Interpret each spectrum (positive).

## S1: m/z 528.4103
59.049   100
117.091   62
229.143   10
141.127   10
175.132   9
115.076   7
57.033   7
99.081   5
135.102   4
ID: C26H58NO9+; most likely C26H54O9 as [M+NH4]+. No structure assigned. Estimated probability 0.92. It comes off at 779 s.
Candidates for C26H54O9 [M+NH4]+, with the chance of each: CCOC(C)COC(C)COC(C)COC(C)COC(C)COC(C)COC(C)COC(C)CO (0.43); CCOCC(C)OCC(C)OCC(C)OCC(C)OCC(C)OCC(C)OCC(C)OCC(C)O (0.24); none of these (0.33)
Peak assignments: 57.033 = C3H5O+; 59.049 = C3H7O+; 99.081 = C6H11O+; 115.076 = C6H11O2+; 117.091 = C6H13O2+; 135.102 = C6H15O3+; 141.127 = C9H17O+; 175.132 = C9H19O3+; 229.143 = C12H21O4+

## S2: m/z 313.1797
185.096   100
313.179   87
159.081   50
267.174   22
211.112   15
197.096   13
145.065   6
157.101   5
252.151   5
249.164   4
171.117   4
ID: Ion formula C20H25O3+; adduct and structure open. Class: Prenol lipids. Estimated probability 1.00. It comes off at 781 s.
Peak assignments: 145.065 = C10H9O+ (C10H16O2 lost); 157.101 = C12H13+ (C8H12O3 lost); 159.081 = C11H11O+ (C9H14O2 lost); 171.117 = C13H15+ (C7H10O3 lost); 185.096 = C13H13O+ (C7H12O2 lost); 197.096 = C14H13O+ (C6H12O2 lost); 211.112 = C15H15O+ (C5H10O2 lost); 249.164 = C19H21+ (CH2O2 + H2O lost); 267.174 = C19H23O+ (CH2O2 lost); 313.179 = precursor

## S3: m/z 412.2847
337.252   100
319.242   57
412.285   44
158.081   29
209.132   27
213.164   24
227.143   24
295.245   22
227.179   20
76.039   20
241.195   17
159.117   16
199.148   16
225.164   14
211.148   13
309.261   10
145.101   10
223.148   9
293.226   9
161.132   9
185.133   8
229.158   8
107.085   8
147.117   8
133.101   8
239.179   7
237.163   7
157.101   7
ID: Ion formula C26H38NO3+; adduct and structure open. Class: Steroids and steroid derivatives. Estimated probability 0.99. It comes off at 784 s.
Peak assignments: 76.039 = C2H6NO2+; 107.085 = C8H11+; 133.101 = C10H13+; 145.101 = C11H13+; 147.117 = C11H15+; 157.101 = C12H13+; 158.081 = C7H12NO3+; 159.117 = C12H15+; 161.132 = C12H17+; 185.133 = C14H17+; 199.148 = C15H19+; 209.132 = C16H17+; 211.148 = C16H19+; 213.164 = C16H21+ (C10H17NO3 lost); 223.148 = C17H19+ (C9H19NO3 lost); 225.164 = C17H21+ (C9H17NO3 lost); 227.143 = C16H19O+ (C10H19NO2 lost); 227.179 = C17H23+ (C9H15NO3 lost); 229.158 = C16H21O+ (C10H17NO2 lost); 237.163 = C18H21+ (C8H17NO3 lost); 239.179 = C18H23+ (C8H15NO3 lost); 241.195 = C18H25+ (C8H13NO3 lost); 293.226 = C22H29+ (C4H9NO3 lost); 319.242 = C24H31+ (C2H7NO3 lost); 337.252 = C24H33O+ (C2H5NO2 lost); 412.285 = precursor

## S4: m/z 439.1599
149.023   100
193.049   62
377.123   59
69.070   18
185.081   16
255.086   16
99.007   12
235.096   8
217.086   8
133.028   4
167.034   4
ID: Ion formula C21H27O10+; adduct and structure open. Estimated probability 0.97. It comes off at 785 s.
Peak assignments: 69.070 = C5H9+; 99.007 = C4H3O3+; 133.028 = C8H5O2+; 149.023 = C8H5O3+; 185.081 = C9H13O4+; 193.049 = C10H9O4+; 217.086 = C13H13O3+; 235.096 = C13H15O4+; 255.086 = C12H15O6+ (C9H12O4 lost); 377.123 = C19H21O8+ (C2H6O2 lost)

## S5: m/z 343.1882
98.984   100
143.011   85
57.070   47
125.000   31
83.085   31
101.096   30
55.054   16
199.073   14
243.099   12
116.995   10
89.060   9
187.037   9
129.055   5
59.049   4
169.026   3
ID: C14H32O7P+; most likely C14H31O7P as [M+H]+. No structure assigned. Estimated probability 0.97. It comes off at 791 s.
Candidates for C14H31O7P [M+H]+, with the chance of each: bis(2-butoxyethyl) 2-hydroxyethyl phosphate, CCCCOCCOP(=O)(OCCO)OCCOCCCC (0.30); CCCCOCCOCCOP(=O)(O)OCCOCCCC (in silico) (0.11); none of these (0.59)
Peak assignments: 55.054 = C4H7+; 57.070 = C4H9+; 83.085 = C6H11+; 89.060 = C4H9O2+; 98.984 = H4O4P+; 101.096 = C6H13O+; 125.000 = C2H6O4P+; 129.055 = C6H9O3+; 143.011 = C2H8O5P+; 187.037 = C4H12O6P+ (C10H20O lost); 199.073 = C6H16O5P+ (C8H16O2 lost); 243.099 = C8H20O6P+ (C6H12O lost)

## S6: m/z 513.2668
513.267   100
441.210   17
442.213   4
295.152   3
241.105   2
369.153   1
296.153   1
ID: C24H42NaO10+; most likely C24H42O10 as [M+Na]+. No structure assigned. Estimated probability 0.98. It comes off at 802 s.
Candidates for C24H42O10 [M+Na]+, with the chance of each: O=C(CCCCC(=O)OCCCCOC(=O)CCCCC(=O)OCCCCO)OCCCCO (0.14); none of these (0.86)
Peak assignments: 241.105 = C10H18NaO5+; 295.152 = C14H24NaO5+; 369.153 = C16H26NaO8+ (C8H16O2 lost); 441.210 = C20H34NaO9+ (C4H8O lost); 513.267 = precursor

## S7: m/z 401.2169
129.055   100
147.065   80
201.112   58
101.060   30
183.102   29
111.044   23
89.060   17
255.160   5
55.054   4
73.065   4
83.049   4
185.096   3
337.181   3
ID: Ion formula C20H33O8+; adduct and structure open. Class: Carboxylic acids and derivatives. Estimated probability 1.00. It comes off at 804 s.
Peak assignments: 55.054 = C4H7+; 89.060 = C4H9O2+; 101.060 = C5H9O2+; 111.044 = C6H7O2+; 129.055 = C6H9O3+; 147.065 = C6H11O4+; 183.102 = C10H15O3+; 201.112 = C10H17O4+

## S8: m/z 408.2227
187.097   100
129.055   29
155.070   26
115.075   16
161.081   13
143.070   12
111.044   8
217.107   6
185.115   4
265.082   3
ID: C18H34NO9+; most likely C18H30O9 as [M+NH4]+. No structure assigned. Class: Carboxylic acids and derivatives. Estimated probability 0.99. It comes off at 823 s.
Candidates for C18H30O9 [M+NH4]+, with the chance of each: COC(=O)CCCCC(=O)OCCOCCOC(=O)CCCCC(=O)OC (in silico) (0.16); CCCC(C(=O)OC)C(=O)OCCOCCOC(=O)C(CCC)C(=O)OC (0.05); COC(=O)C(C(=O)OCCOCCOC(=O)C(C(=O)OC)C(C)C)C(C)C (0.05); none of these (0.74)
Peak assignments: 111.044 = C6H7O2+; 115.075 = C6H11O2+; 129.055 = C6H9O3+; 143.070 = C7H11O3+; 155.070 = C8H11O3+; 161.081 = C7H13O4+; 187.097 = C9H15O4+; 217.107 = C10H17O5+ (C8H17NO4 lost)

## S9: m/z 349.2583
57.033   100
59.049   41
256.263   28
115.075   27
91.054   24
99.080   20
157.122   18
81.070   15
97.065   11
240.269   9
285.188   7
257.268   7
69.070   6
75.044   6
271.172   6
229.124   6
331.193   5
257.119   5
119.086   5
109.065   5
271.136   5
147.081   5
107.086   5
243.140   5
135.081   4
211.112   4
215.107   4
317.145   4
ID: Ion formula C18H37O6+; adduct and structure open. Estimated probability 0.99. It comes off at 823 s.
Candidates for C18H36O6 [M+H]+, with the chance of each: C=CCOCC(C)OCC(C)OCC(C)OCC(C)OCC(C)O (0.06); C=CCOC(C)COC(C)COC(C)COC(C)COC(C)CO (0.06); none of these (0.88)
Peak assignments: 57.033 = C3H5O+; 59.049 = C3H7O+; 69.070 = C5H9+; 75.044 = C3H7O2+; 81.070 = C6H9+; 91.054 = C7H7+; 97.065 = C6H9O+; 99.080 = C6H11O+; 107.086 = C8H11+; 109.065 = C7H9O+; 115.075 = C6H11O2+; 119.086 = C9H11+; 135.081 = C9H11O+; 147.081 = C10H11O+; 157.122 = C9H17O2+ (C9H20O4 lost)

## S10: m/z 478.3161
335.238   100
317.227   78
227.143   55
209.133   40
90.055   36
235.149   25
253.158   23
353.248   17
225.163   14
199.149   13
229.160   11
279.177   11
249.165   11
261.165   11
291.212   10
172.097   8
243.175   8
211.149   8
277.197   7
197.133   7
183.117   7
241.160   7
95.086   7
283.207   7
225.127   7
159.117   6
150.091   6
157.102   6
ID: C27H44NO6+; most likely C27H43NO6 as [M+H]+. No structure assigned. Estimated probability 0.95. It comes off at 830 s.
Peak assignments: 90.055 = C3H8NO2+; 95.086 = C7H11+; 150.091 = C9H12NO+; 157.102 = C12H13+; 159.117 = C12H15+; 172.097 = C8H14NO3+; 183.117 = C14H15+; 197.133 = C15H17+; 199.149 = C15H19+; 209.133 = C16H17+; 225.127 = C16H17O+; 225.163 = C17H21+; 227.143 = C16H19O+; 235.149 = C18H19+; 243.175 = C17H23O+; 253.158 = C18H21O+; 317.227 = C24H29+ (C3H15NO6 lost); 335.238 = C24H31O+ (C3H13NO5 lost); 353.248 = C24H33O2+ (C3H11NO4 lost)

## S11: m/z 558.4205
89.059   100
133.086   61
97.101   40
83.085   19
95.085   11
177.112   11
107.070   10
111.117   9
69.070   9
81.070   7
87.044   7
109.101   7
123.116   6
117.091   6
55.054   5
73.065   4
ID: C27H60NO10+; most likely C27H56O10 as [M+NH4]+. No structure assigned. Class: Organooxygen compounds. Estimated probability 0.96. It comes off at 832 s.
Candidates for C27H56O10 [M+NH4]+, with the chance of each: OCCCCCCCCCCCOCCOCCOCCOCCOCCOCCOCCOCCO (in silico) (0.09); CCCCCCCCCC(O)COCCOCCOCCOCCOCCOCCOCCOCCO (0.06); none of these (0.85)
Peak assignments: 55.054 = C4H7+; 69.070 = C5H9+; 81.070 = C6H9+; 83.085 = C6H11+; 87.044 = C4H7O2+; 89.059 = C4H9O2+; 95.085 = C7H11+; 97.101 = C7H13+; 107.070 = C4H11O3+; 109.101 = C8H13+; 111.117 = C8H15+; 117.091 = C6H13O2+; 123.116 = C9H15+; 133.086 = C6H13O3+; 177.112 = C8H17O4+

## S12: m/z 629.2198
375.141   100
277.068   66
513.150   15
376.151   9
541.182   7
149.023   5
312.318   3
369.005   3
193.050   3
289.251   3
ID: C30H38NaO13+; most likely C30H38O13 as [M+Na]+. No structure assigned. Estimated probability 0.94. It comes off at 840 s.
Peak assignments: 149.023 = C8H5O3+; 277.068 = C12H14NaO6+; 375.141 = C18H24NaO7+

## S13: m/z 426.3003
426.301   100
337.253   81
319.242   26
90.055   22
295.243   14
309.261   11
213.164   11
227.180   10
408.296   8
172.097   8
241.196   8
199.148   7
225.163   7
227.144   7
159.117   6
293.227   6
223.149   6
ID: Ion formula C27H40NO3+; adduct and structure open. Estimated probability 0.98. It comes off at 841 s.
Peak assignments: 90.055 = C3H8NO2+; 159.117 = C12H15+; 172.097 = C8H14NO3+; 199.148 = C15H19+; 213.164 = C16H21+; 223.149 = C17H19+; 225.163 = C17H21+; 227.144 = C16H19O+ (C11H21NO2 lost); 227.180 = C17H23+ (C10H17NO3 lost); 241.196 = C18H25+ (C9H15NO3 lost); 293.227 = C22H29+ (C5H11NO3 lost); 319.242 = C24H31+ (C3H9NO3 lost); 337.253 = C24H33O+ (C3H7NO2 lost); 426.301 = precursor

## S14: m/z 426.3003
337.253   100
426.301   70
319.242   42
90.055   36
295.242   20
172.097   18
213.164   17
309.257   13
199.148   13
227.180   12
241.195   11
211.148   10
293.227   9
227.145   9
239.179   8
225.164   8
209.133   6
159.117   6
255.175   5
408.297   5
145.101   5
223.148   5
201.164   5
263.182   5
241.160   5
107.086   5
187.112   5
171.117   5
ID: Ion formula C27H40NO3+; adduct and structure open. Class: Steroids and steroid derivatives. Estimated probability 0.94. It comes off at 842 s.
Peak assignments: 90.055 = C3H8NO2+; 107.086 = C8H11+; 145.101 = C11H13+; 159.117 = C12H15+; 171.117 = C13H15+; 172.097 = C8H14NO3+; 187.112 = C13H15O+; 199.148 = C15H19+; 201.164 = C15H21+; 209.133 = C16H17+; 211.148 = C16H19+; 213.164 = C16H21+; 223.148 = C17H19+; 225.164 = C17H21+; 227.180 = C17H23+ (C10H17NO3 lost); 239.179 = C18H23+ (C9H17NO3 lost); 241.195 = C18H25+ (C9H15NO3 lost); 255.175 = C18H23O+ (C9H17NO2 lost); 293.227 = C22H29+ (C5H11NO3 lost); 295.242 = C22H31+ (C5H9NO3 lost); 309.257 = C23H33+ (C4H7NO3 lost); 319.242 = C24H31+ (C3H9NO3 lost); 337.253 = C24H33O+ (C3H7NO2 lost); 426.301 = precursor

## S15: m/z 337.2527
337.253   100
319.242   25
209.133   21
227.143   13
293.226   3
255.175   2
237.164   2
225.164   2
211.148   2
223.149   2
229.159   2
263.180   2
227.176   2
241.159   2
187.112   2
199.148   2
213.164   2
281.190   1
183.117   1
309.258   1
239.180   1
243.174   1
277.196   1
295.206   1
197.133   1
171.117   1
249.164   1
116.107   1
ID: Best ion formula, uncertain: C24H33O+. Estimated probability 0.84. It comes off at 847 s.
Peak assignments: 171.117 = C13H15+ (C11H18O lost); 183.117 = C14H15+ (C10H18O lost); 187.112 = C13H15O+ (C11H18 lost); 197.133 = C15H17+ (C9H16O lost); 199.148 = C15H19+ (C9H14O lost); 209.133 = C16H17+ (C8H16O lost); 211.148 = C16H19+ (C8H14O lost); 213.164 = C16H21+ (C8H12O lost); 223.149 = C17H19+ (C7H14O lost); 225.164 = C17H21+ (C7H12O lost); 227.143 = C16H19O+ (C8H14 lost); 229.159 = C16H21O+ (C8H12 lost); 237.164 = C18H21+ (C6H12O lost); 239.180 = C18H23+ (C6H10O lost); 241.159 = C17H21O+ (C7H12 lost); 243.174 = C17H23O+ (C7H10 lost); 249.164 = C19H21+ (C5H12O lost); 255.175 = C18H23O+ (C6H10 lost); 263.180 = C20H23+ (C4H10O lost); 277.196 = C21H25+ (C3H8O lost); 281.190 = C20H25O+ (C4H8 lost); 293.226 = C22H29+ (C2H4O lost); 295.206 = C21H27O+ (C3H6 lost); 309.258 = C23H33+ (CO lost); 319.242 = C24H31+ (H2O lost); 337.253 = precursor

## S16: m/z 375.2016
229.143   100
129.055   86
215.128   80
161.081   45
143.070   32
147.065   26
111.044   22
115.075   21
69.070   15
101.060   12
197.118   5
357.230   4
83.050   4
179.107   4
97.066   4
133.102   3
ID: C18H31O8+; most likely C18H30O8 as [M+H]+. No structure assigned. Estimated probability 0.99. It comes off at 850 s.
Peak assignments: 69.070 = C5H9+; 83.050 = C5H7O+; 101.060 = C5H9O2+; 111.044 = C6H7O2+; 115.075 = C6H11O2+; 129.055 = C6H9O3+; 143.070 = C7H11O3+; 147.065 = C6H11O4+; 161.081 = C7H13O4+; 197.118 = C11H17O3+ (C7H14O5 lost); 215.128 = C11H19O4+ (C7H12O4 lost); 229.143 = C12H21O4+ (C6H10O4 lost)

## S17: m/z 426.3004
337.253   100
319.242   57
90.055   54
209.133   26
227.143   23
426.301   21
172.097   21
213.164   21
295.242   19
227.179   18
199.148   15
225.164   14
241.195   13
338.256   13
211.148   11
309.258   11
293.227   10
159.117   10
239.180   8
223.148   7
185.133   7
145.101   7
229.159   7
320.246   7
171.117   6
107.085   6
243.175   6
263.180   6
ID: C27H40NO3+; most likely C27H43NO5 as [M+H-2H2O]+. No structure assigned. Class: Steroids and steroid derivatives. Estimated probability 0.90. It comes off at 860 s.
Peak assignments: 90.055 = C3H8NO2+; 107.085 = C8H11+; 145.101 = C11H13+; 159.117 = C12H15+; 171.117 = C13H15+; 172.097 = C8H14NO3+; 185.133 = C14H17+; 199.148 = C15H19+; 209.133 = C16H17+; 211.148 = C16H19+; 213.164 = C16H21+; 223.148 = C17H19+; 225.164 = C17H21+; 227.143 = C16H19O+ (C11H21NO2 lost); 227.179 = C17H23+ (C10H17NO3 lost); 229.159 = C16H21O+ (C11H19NO2 lost); 239.180 = C18H23+ (C9H17NO3 lost); 241.195 = C18H25+ (C9H15NO3 lost); 243.175 = C17H23O+ (C10H17NO2 lost); 263.180 = C20H23+ (C7H17NO3 lost); 293.227 = C22H29+ (C5H11NO3 lost); 295.242 = C22H31+ (C5H9NO3 lost); 309.258 = C23H33+ (C4H7NO3 lost); 319.242 = C24H31+ (C3H9NO3 lost); 337.253 = C24H33O+ (C3H7NO2 lost); 426.301 = precursor

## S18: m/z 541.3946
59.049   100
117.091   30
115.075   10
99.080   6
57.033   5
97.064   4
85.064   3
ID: PPG (9), C27H56O10, [M+H]+, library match (level 2). SMILES CC(O)COC(C)COC(C)COC(C)COC(C)COC(C)COC(C)COC(C)COC(C)CO. It comes off at 861 s.
Peak assignments: 57.033 = C3H5O+; 59.049 = C3H7O+; 99.080 = C6H11O+; 115.075 = C6H11O2+; 117.091 = C6H13O2+

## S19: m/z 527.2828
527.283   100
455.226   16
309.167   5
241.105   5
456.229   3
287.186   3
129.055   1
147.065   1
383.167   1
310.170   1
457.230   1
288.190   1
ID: C25H44NaO10+; most likely C25H44O10 as [M+Na]+. No structure assigned. Estimated probability 0.94. It comes off at 867 s.
Candidates for C25H44O10 [M+Na]+, with the chance of each: CCC(O)COC(=O)CCCCC(=O)OCC(C)(C)COC(=O)CCCCC(=O)OCC(O)CC (in silico) (0.09); CC(C)(COC(=O)CCCCC(=O)OCCCCO)COC(=O)CCCCC(=O)OCCCCO (in silico) (0.03); none of these (0.88)
Peak assignments: 129.055 = C6H9O3+; 147.065 = C6H11O4+; 241.105 = C10H18NaO5+; 287.186 = C15H27O5+; 309.167 = C15H26NaO5+; 383.167 = C17H28NaO8+ (C8H16O2 lost); 527.283 = precursor

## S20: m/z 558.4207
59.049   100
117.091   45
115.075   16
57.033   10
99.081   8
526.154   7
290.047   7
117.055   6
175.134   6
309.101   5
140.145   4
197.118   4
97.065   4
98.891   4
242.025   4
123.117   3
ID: Best structure, with high confidence: PPG (9), CC(O)COC(C)COC(C)COC(C)COC(C)COC(C)COC(C)COC(C)COC(C)CO (C27H56O10, [M+NH4]+). Class: Organooxygen compounds. Estimated probability 0.94. It comes off at 870 s.
Candidates for C27H56O10 [M+NH4]+, with the chance of each: PPG (9), CC(O)COC(C)COC(C)COC(C)COC(C)COC(C)COC(C)COC(C)COC(C)CO (0.94); none of these (0.06)
Peak assignments: 57.033 = C3H5O+; 59.049 = C3H7O+; 99.081 = C6H11O+; 115.075 = C6H11O2+; 117.055 = C5H9O3+; 117.091 = C6H13O2+; 175.134 = C9H19O3+; 197.118 = C11H17O3+

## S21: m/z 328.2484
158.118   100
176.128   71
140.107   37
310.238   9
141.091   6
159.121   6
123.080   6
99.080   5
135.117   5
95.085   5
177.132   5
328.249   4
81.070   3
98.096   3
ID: [M+H]+ of C18H33NO4; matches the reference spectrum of CC(C)CC1NC(=O)CCCCCCCC(C)OC(=O)CC1O. It comes off at 872 s.
Peak assignments: 123.080 = C8H11O+; 135.117 = C10H15+ (C8H19NO4 lost); 140.107 = C8H14NO+ (C10H20O3 lost); 158.118 = C8H16NO2+ (C10H18O2 lost); 176.128 = C8H18NO3+ (C10H16O lost); 310.238 = C18H32NO3+ (H2O lost); 328.249 = precursor

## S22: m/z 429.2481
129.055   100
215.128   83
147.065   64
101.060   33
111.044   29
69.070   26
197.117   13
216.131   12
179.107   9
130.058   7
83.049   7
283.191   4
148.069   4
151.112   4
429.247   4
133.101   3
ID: Ion formula C22H37O8+; adduct and structure open. Estimated probability 0.99. It comes off at 881 s.
Peak assignments: 69.070 = C5H9+; 83.049 = C5H7O+; 101.060 = C5H9O2+; 111.044 = C6H7O2+; 129.055 = C6H9O3+; 147.065 = C6H11O4+; 151.112 = C10H15O+; 179.107 = C11H15O2+; 197.117 = C11H17O3+; 215.128 = C11H19O4+; 283.191 = C16H27O4+ (C6H10O4 lost); 429.247 = precursor

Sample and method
Source given for the study: environmental samples
Mass spectrometer: Q Exactive
Preparation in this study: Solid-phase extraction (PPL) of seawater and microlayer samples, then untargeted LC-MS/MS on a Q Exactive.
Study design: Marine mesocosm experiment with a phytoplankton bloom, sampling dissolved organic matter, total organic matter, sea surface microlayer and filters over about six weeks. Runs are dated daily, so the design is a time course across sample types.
Setting: seaspray mesocosm
Material: total organic matter
Extract: solid-phase extraction (PPL)
Study: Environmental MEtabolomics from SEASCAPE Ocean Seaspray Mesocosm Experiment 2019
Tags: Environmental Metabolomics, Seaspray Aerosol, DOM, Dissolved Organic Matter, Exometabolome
